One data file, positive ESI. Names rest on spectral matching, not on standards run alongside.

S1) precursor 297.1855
(85.0649, 2),(111.0442, 8) C6H7O2+,(113.0597, 5) C6H9O2+,(125.0601, 3),(131.0855, 4),
(143.0854, 5) C11H11+,(145.1014, 2),(147.1167, 5) C11H15+,(155.0854, 4),(167.0860, 7) C13H11+,
(169.1013, 4),(173.1327, 12) C13H17+,(181.1014, 4),(185.1330, 3),(187.1482, 5) C14H19+,
(194.1091, 2),(195.1166, 3),(197.1325, 6) C15H17+,(199.1484, 3),(207.1166, 3),
(209.1327, 100) C16H17+ (loss of C4H8O2),(211.1477, 3),(232.9268, 4),(237.1276, 8) C17H17O+ (loss of C3H8O),(251.1798, 78) C19H23+ (loss of CH2O2),
(269.1918, 2),(279.1740, 4),(297.1853, 66) precursor
Result: C20H25O2+; most likely C20H24O2 as [M+H]+. No structure assigned. (p = 0.94). Eluted at 226 s.
Chance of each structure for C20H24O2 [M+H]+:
- CC(C)c1ccc2c(c1)CCC1C3=C(CCC21C)C(=O)OC3: 44%
- something else: 56%

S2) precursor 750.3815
(86.0966, 35) C5H12N+,(120.0810, 82) C8H10N+,(130.0655, 11) C9H8N+,(132.0810, 16) C9H10N+,(143.1182, 16) C7H15N2O+,
(144.0809, 19) C10H10N+,(159.0921, 100) C10H11N2+,(170.0603, 7) C11H8NO+,(180.1021, 16) C10H14NO2+,(187.0875, 6) C11H11N2O+,
(217.0974, 16) C12H13N2O2+,(235.1087, 26) C12H15N2O3+,(255.1487, 5) C16H19N2O+,(263.1028, 66) C13H15N2O4+,(273.1598, 6) C16H21N2O2+,
(286.1394, 6) C12H20N3O5+,(300.1721, 8),(301.1552, 66) C17H21N2O3+,(302.1157, 5) C16H12N7+,(303.1711, 10) C17H23N2O3+,
(318.1819, 53) C17H24N3O3+,(320.1247, 75),(323.1240, 16) C15H19N2O6+,(331.1658, 5),(338.0268, 5),
(357.1919, 6),(387.2050, 15),(405.2134, 35),(433.2092, 16) C21H29N4O6+,(472.2156, 9) C18H30N7O8+,
(546.2690, 5),(574.2718, 6) C36H36N3O4+,(591.2915, 14) C31H39N6O6+,(619.2858, 19) C32H39N6O7+,(679.3420, 9),
(750.3828, 35) precursor
Result: C38H52N7O9+; most likely C38H51N7O9 as [M+H]+. No structure assigned. (p = 0.94). Eluted at 185 s.

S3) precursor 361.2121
(85.0282, 2),(86.0966, 11) C5H12N+,(105.0699, 8) C8H9+,(116.0706, 40) C5H10NO2+,(202.1228, 100) C13H16NO+,
(218.1546, 5) C14H20NO+,(230.1178, 66) C14H16NO2+,(246.1482, 2),(310.6855, 3),(310.7158, 3)
Result: C20H29N2O4+; most likely C20H28N2O4 as [M+H]+. No structure assigned. Likely class: Carboxylic acids and derivatives. (p = 0.92). Eluted at 224 s.

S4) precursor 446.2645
(131.0853, 1),(133.0608, 2),(133.1012, 1),(138.0526, 1),(160.9883, 1),
(181.9657, 1),(218.1154, 2) C11H17NNaO2+,(236.1264, 16) C11H19NNaO3+,(265.1853, 1),(286.1887, 4) C15H25N3NaO+,
(303.2059, 8),(310.6757, 2),(310.7074, 1),(349.2102, 43) C17H30N2NaO4+ (loss of C5H7NO),(375.2182, 3),
(401.2161, 3),(405.1905, 2),(418.2638, 1),(428.2488, 3),(446.2631, 100) precursor
Result: C22H37N3NaO5+; most likely C22H37N3O5 as [M+Na]+. No structure assigned. (p = 0.92). Eluted at 215 s.

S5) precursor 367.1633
(173.0575, 2),(210.1360, 3),(211.1121, 3),(212.1154, 7),(250.1671, 3),
(252.1000, 5) C14H15NNaO2+,(267.1744, 4),(268.1780, 39),(270.1103, 87) C14H17NNaO3+ (loss of C5H7NO),(286.1886, 9),
(314.1834, 7),(332.1941, 15),(367.1634, 100) precursor
Result: C19H24N2NaO4+; most likely C19H24N2O4 as [M+Na]+. No structure assigned. (p = 0.97). Eluted at 179 s.
Chance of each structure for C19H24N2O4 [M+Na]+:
- O=C(O)C1CCCN1C(=O)C1CCCN1C(=O)CCc1ccccc1 (in silico): 21%
- something else: 79%

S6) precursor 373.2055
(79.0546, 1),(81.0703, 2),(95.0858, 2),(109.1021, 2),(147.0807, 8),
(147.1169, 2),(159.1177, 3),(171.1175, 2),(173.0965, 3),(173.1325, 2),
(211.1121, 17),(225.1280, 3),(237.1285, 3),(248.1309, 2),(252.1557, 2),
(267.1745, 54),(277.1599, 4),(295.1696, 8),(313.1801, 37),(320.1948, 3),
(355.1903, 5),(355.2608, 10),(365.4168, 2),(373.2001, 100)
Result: No annotation. Eluted at 196 s.

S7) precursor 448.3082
(76.0394, 25) C2H6NO2+,(81.0699, 7) C6H9+,(85.0653, 8) C5H9O+,(105.0700, 8) C8H9+,(107.0855, 9) C8H11+,
(109.1011, 9) C8H13+,(123.0807, 9) C8H11O+,(131.0855, 8) C10H11+,(133.1014, 13) C10H13+,(145.1016, 6) C11H13+,
(147.1176, 10) C11H15+,(157.1014, 7) C12H13+,(158.0814, 16) C7H12NO3+,(159.1169, 17) C12H15+,(169.1008, 8) C13H13+,
(175.1109, 6),(183.1170, 7) C14H15+,(199.1481, 14) C15H19+,(209.1331, 16) C16H17+,(211.1493, 10) C16H19+,
(213.1641, 19) C16H21+,(215.1777, 6),(225.1642, 13) C17H21+,(227.1432, 17) C16H19O+,(227.1793, 13) C17H23+,
(241.1951, 8) C18H25+,(278.1397, 10) C15H20NO4+,(291.1969, 11) C18H27O3+,(295.2423, 8) C22H31+,(319.2420, 43) C24H31+,
(323.1630, 13),(332.1953, 8),(337.2533, 83) C24H33O+,(407.2028, 7),(412.2845, 100) C26H38NO3+ (loss of 2 H2O),
(430.2957, 20) C26H40NO4+ (loss of H2O)
Result: Ion formula C26H42NO5+; adduct and structure open. Likely class: Steroids and steroid derivatives. (p = 1.00). Eluted at 194 s.

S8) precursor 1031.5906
(85.0647, 2),(107.0858, 2),(108.0117, 2),(119.0857, 3),(121.1012, 3),
(126.0221, 93) C2H8NO3S+,(145.1010, 2),(147.1168, 6) C11H15+,(157.1019, 2),(159.1168, 9) C12H15+,
(161.1329, 10) C12H17+,(173.1328, 4) C13H17+,(175.1481, 5) C13H19+,(177.1272, 3),(185.1324, 5) C14H17+,
(189.1277, 2),(199.1484, 6) C15H19+,(208.0640, 8) C7H14NO4S+,(209.1317, 4),(211.1475, 3),
(213.1638, 6) C16H21+,(223.1480, 4),(227.1434, 4),(227.1788, 3),(241.1596, 3),
(300.1252, 3),(309.2585, 3),(314.1433, 2),(319.2420, 18),(337.2525, 39),
(355.2635, 18) C24H35O2+,(373.2764, 3),(450.2681, 5) C25H40NO4S+,(462.2678, 75) C26H40NO4S+,(480.2785, 100) C26H42NO5S+,
(498.2899, 13)
Result: Ion formula C52H91N2O14S2+; adduct and structure open. Likely class: Steroids and steroid derivatives. (p = 1.00). Eluted at 172 s.
Chance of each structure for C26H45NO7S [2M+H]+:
- taurohyocholic acid, CC(CCC(=O)NCCS(=O)(=O)O)C1CCC2C3C(O)C(O)C4CC(O)CCC4(C)C3CCC12C: 30%
- something else: 70%

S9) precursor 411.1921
(105.0700, 2),(116.0707, 100) C5H10NO2+,(136.0759, 59) C8H10NO+,(268.1331, 16) C17H18NO2+,(296.1292, 3),
(411.1974, 6)
Result: C23H27N2O5+; most likely C23H26N2O5 as [M+H]+. No structure assigned. Likely class: Carboxylic acids and derivatives. (p = 0.99). Eluted at 188 s.
Chance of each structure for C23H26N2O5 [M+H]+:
- O=C(CCc1ccccc1)NC(Cc1ccc(O)cc1)C(=O)N1CCCC1C(=O)O (in silico): 19%
- something else: 81%

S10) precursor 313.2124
(86.0966, 12) C5H12N+,(116.0707, 100) C5H10NO2+,(154.1228, 10) C9H16NO+,(170.1541, 11) C10H20NO+,(182.1178, 9) C10H16NO2+,
(198.1490, 8) C11H20NO2+,(211.1118, 4),(267.1747, 10)
Result: C16H29N2O4+; most likely C16H28N2O4 as [M+H]+. No structure assigned. (p = 0.99). Eluted at 188 s.

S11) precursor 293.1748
(81.0701, 4),(95.0857, 8) C7H11+,(97.0650, 7) C6H9O+,(105.0700, 9) C8H9+,(107.0493, 5) C7H7O+,
(107.0859, 6) C8H11+,(109.1014, 5) C8H13+,(116.0707, 30),(119.0855, 7) C9H11+,(121.1011, 5) C9H13+,
(123.0806, 4),(123.1167, 4) C9H15+,(133.1016, 7) C10H13+,(137.0963, 5) C9H13O+,(145.1009, 7) C11H13+,
(147.0806, 6) C10H11O+,(147.1167, 4) C11H15+,(151.1115, 4),(155.0853, 5) C12H11+,(159.0811, 6) C11H11O+,
(159.1170, 14) C12H15+,(169.1013, 6),(171.1172, 11) C13H15+,(173.0963, 14) C12H13O+,(187.1479, 6) C14H19+,
(201.1640, 18) C15H21+ (loss of C2H4O4),(202.1229, 9),(211.1483, 18) C16H19+ (loss of CH6O4),(217.1226, 5) C14H17O2+ (loss of C3H8O2),(219.1746, 10) C15H23O+ (loss of C2H2O3),
(229.1591, 100) C16H21O+ (loss of CH2O2 + H2O),(247.1696, 91) C16H23O2+ (loss of CH2O2),(248.1283, 39),(257.1533, 6) C17H21O2+ (loss of 2 H2O),(275.1644, 15) C17H23O3+ (loss of H2O),
(293.1748, 50) precursor
Result: C17H25O4+; most likely C17H24O4 as [M+H]+. No structure assigned. (p = 0.93). Eluted at 187 s.
Chance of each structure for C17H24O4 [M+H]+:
- Aquilarabietic acid K, CC1(C(=O)O)CCCC2(C)C3CCC(=O)CC3C(=O)CC12: 40%
- CC1(C(=O)O)CCCC2(C)C1CCC13OC1C(=O)CCC23: 6%
- CC1(C(=O)O)CCCC2(C)C1CCC1=CC(=O)CCC12O: 5%
- something else: 49%

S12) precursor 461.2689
(79.0545, 2),(81.0703, 3),(93.0694, 2),(95.0857, 7) C7H11+,(97.1016, 2),
(107.0856, 2),(109.1010, 13) C8H13+,(119.0857, 2),(121.1013, 21) C9H13+,(126.0220, 31) C2H8NO3S+,
(135.1172, 12) C10H15+,(147.1169, 3),(149.1327, 14) C11H17+,(159.1170, 3),(161.1323, 7) C12H17+,
(163.1482, 5) C12H19+,(173.1317, 3),(175.1481, 5) C13H19+,(177.1273, 3),(191.1433, 9) C13H19O+,
(208.0639, 3),(222.0796, 5) C8H16NO4S+,(231.2102, 3),(250.1112, 7) C10H20NO4S+,(255.2110, 6) C19H27+,
(264.1269, 17) C11H22NO4S+,(273.2224, 16) C19H29O+,(290.1420, 3),(301.2166, 16) C20H29O2+,(302.1433, 4),
(304.1587, 4),(316.1580, 21) C15H26NO4S+,(336.1981, 3),(398.2366, 100) C21H36NO4S+ (loss of CH5NO2),(426.2317, 18) C22H36NO5S+ (loss of H2O + NH3),
(444.2394, 11)
Result: C22H41N2O6S+; most likely C22H37NO6S as [M+NH4]+. No structure assigned. (p = 0.97). Eluted at 227 s.

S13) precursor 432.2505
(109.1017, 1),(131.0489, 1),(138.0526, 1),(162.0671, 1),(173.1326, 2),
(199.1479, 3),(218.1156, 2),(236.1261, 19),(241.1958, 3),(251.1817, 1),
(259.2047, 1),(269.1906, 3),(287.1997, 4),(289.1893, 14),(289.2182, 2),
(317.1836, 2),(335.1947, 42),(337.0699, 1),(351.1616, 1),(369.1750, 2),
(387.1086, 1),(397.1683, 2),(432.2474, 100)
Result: Unknown. Eluted at 192 s.

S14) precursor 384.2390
(81.0705, 8) C6H9+,(95.0857, 7) C7H11+,(107.0857, 6) C8H11+,(109.1015, 8) C8H13+,(119.0863, 7) C9H11+,
(121.1013, 9) C9H13+,(126.0228, 6),(131.0861, 8) C10H11+,(145.1016, 9) C11H13+,(147.1168, 8) C11H15+,
(159.1176, 8) C12H15+,(163.0765, 9) C10H11O2+,(167.1078, 11) C10H15O2+,(169.1021, 6) C13H13+,(183.1177, 9) C14H15+,
(185.1334, 9) C14H17+,(197.1334, 11) C15H17+,(199.1492, 12) C15H19+,(225.1642, 9) C17H21+,(227.1431, 6),
(239.1799, 23) C18H23+,(243.1758, 6),(249.1651, 8) C19H21+,(257.1913, 15) C18H25O+,(259.1347, 16),
(267.1748, 36) C19H23O+,(285.1851, 72) C19H25O2+ (loss of CH9NO4),(303.1631, 7),(303.1957, 100) C19H27O3+ (loss of CH7NO3),(313.1808, 17) C20H25O3+ (loss of H9NO3),
(321.2065, 73) C19H29O4+ (loss of CH5NO2),(331.1909, 49) C20H27O4+ (loss of 2 H2O + NH3),(349.1644, 7),(349.2025, 20) C20H29O5+ (loss of H2O + NH3),(367.2120, 50) C20H31O6+ (loss of NH3),
(384.2392, 6) precursor
Result: Ion formula C20H34NO6+; adduct and structure open. (p = 1.00). Eluted at 196 s.

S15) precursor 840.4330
(98.0001, 4),(105.8688, 4),(126.0143, 4),(130.0654, 9) C9H8N+,(132.0808, 7) C9H10N+,
(136.0762, 31) C8H10NO+,(156.0812, 16) C11H10N+,(158.8710, 4),(159.0921, 28) C10H11N2+,(187.0860, 6) C11H11N2O+,
(229.1553, 54) C11H21N2O3+,(235.1449, 10) C13H19N2O2+,(248.1074, 11) C17H14NO+,(250.1233, 11) C17H16NO+,(260.1072, 16) C18H14NO+,
(277.1338, 12) C18H17N2O+,(299.1390, 8) C17H19N2O3+,(305.1289, 37) C19H17N2O2+,(322.1555, 100) C19H20N3O2+,(327.1343, 7),
(333.1234, 13) C20H17N2O3+,(350.1504, 67) C20H20N3O3+,(409.9749, 5),(426.2016, 4),(464.9347, 6),
(468.1912, 8),(513.2142, 62),(584.2898, 10),(612.2788, 9) C29H38N7O8+,(785.7967, 5)
Result: C45H58N7O9+; most likely C45H57N7O9 as [M+H]+. No structure assigned. (p = 0.96). Eluted at 175 s.

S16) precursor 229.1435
(79.0544, 3) C6H7+,(81.0702, 19) C6H9+,(83.0495, 2) C5H7O+,(83.0855, 2) C6H11+,(91.0543, 10) C7H7+,
(93.0702, 3) C7H9+,(95.0856, 5) C7H11+,(97.0650, 3) C6H9O+,(105.0701, 13) C8H9+,(107.0857, 5) C8H11+,
(109.0652, 2) C7H9O+,(109.1013, 3) C8H13+,(119.0856, 10) C9H11+,(121.1012, 11) C9H13+,(123.1170, 16) C9H15+,
(129.0695, 2) C10H9+,(133.1011, 7) C10H13+ (loss of C2H8O4),(147.1170, 87) C11H15+ (loss of CH6O4),(157.1014, 17) C12H13+ (loss of H8O4),(165.1277, 38) C11H17O+ (loss of CH2O2 + H2O),
(175.1122, 15) C12H15O+ (loss of 3 H2O),(183.1381, 2) C11H19O2+ (loss of CH2O2),(192.0198, 2),(193.1224, 7) C12H17O2+ (loss of 2 H2O),(211.1332, 14),
(229.1437, 100) precursor
Result: C12H20O4, [M+H]+: FA 12:2;O2 or an isomer (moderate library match). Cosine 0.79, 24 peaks. Eluted at 206 s.

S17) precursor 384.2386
(85.0650, 11) C5H9O+,(105.0700, 12) C8H9+,(107.0856, 40) C8H11+,(113.0597, 10) C6H9O2+,(121.1010, 12) C9H13+,
(131.0857, 48) C10H11+,(143.0861, 12) C11H11+,(145.1007, 13) C11H13+,(147.1170, 9) C11H15+,(149.0967, 15) C10H13O+,
(159.1171, 14) C12H15+,(167.1069, 56) C10H15O2+,(169.1013, 13) C13H13+,(171.1170, 11) C13H15+,(175.1116, 10) C12H15O+,
(197.1323, 15) C15H17+,(199.1484, 55) C15H19+,(209.1329, 9) C16H17+,(225.1646, 33) C17H21+,(227.1431, 13),
(239.1797, 42) C18H23+,(241.1010, 10),(241.1589, 16) C17H21O+,(243.1751, 17) C17H23O+,(245.1538, 38),
(257.1903, 32) C18H25O+,(267.1750, 41) C19H23O+,(271.1691, 16) C18H23O2+,(275.1651, 10) C17H23O3+,(285.1852, 100) C19H25O2+ (loss of CH9NO4),
(289.1801, 15) C18H25O3+ (loss of C2H9NO3),(291.1597, 21) C17H23O4+ (loss of C3H11NO2),(303.1955, 55) C19H27O3+ (loss of CH7NO3),(313.1806, 30) C20H25O3+ (loss of H9NO3),(331.1907, 77) C20H27O4+ (loss of 2 H2O + NH3),
(349.2010, 56) C20H29O5+ (loss of H2O + NH3)
Result: C20H34NO6+; most likely C20H30O6 as [M+NH4]+. No structure assigned. (p = 0.98). Eluted at 170 s.
Chance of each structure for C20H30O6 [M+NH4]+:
- CC1CCC2(C)C(CC(O)C(O)C23CO3)C1(C)CCC1=CC(O)OC1=O: 10%
- something else: 90%

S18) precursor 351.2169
(81.0703, 9) C6H9+,(95.0857, 14) C7H11+,(105.0700, 9) C8H9+,(107.0858, 12) C8H11+,(119.0857, 8) C9H11+,
(121.1012, 9) C9H13+,(147.1169, 11) C11H15+,(150.0917, 12),(157.1012, 8) C12H13+,(159.1173, 14) C12H15+,
(183.1162, 8) C14H15+,(187.1127, 12) C13H15O+,(199.1481, 7) C15H19+,(211.1493, 7),(213.1272, 11),
(213.1641, 8) C16H21+,(229.1582, 7) C16H21O+,(229.1957, 7) C17H25+,(233.1180, 11) C14H17O3+,(239.1796, 14) C18H23+,
(241.1588, 26) C17H21O+,(241.1960, 12) C18H25+,(251.1797, 22) C19H23+,(257.1903, 41) C18H25O+ (loss of C2H6O4),(269.1553, 10),
(269.1901, 73) C19H25O+ (loss of CH6O4),(275.1739, 15),(287.1645, 48) C18H23O3+ (loss of C2H8O2),(287.2007, 39) C19H27O2+ (loss of CH2O2 + H2O),(297.1856, 14) C20H25O2+ (loss of 3 H2O),
(303.1958, 100) C19H27O3+ (loss of CH4O2),(305.2111, 8) C19H29O3+ (loss of CH2O2),(315.1960, 49) C20H27O3+ (loss of 2 H2O),(333.1696, 16),(333.2063, 88) C20H29O4+ (loss of H2O),
(351.2160, 98) precursor
Result: Ion formula C20H31O5+; adduct and structure open. (p = 1.00). Eluted at 193 s.

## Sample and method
Source: Mus musculus
Acquired on: Q Exactive
Material: feces
Dataset: IHCair BSH mouse fecal QE
Tags: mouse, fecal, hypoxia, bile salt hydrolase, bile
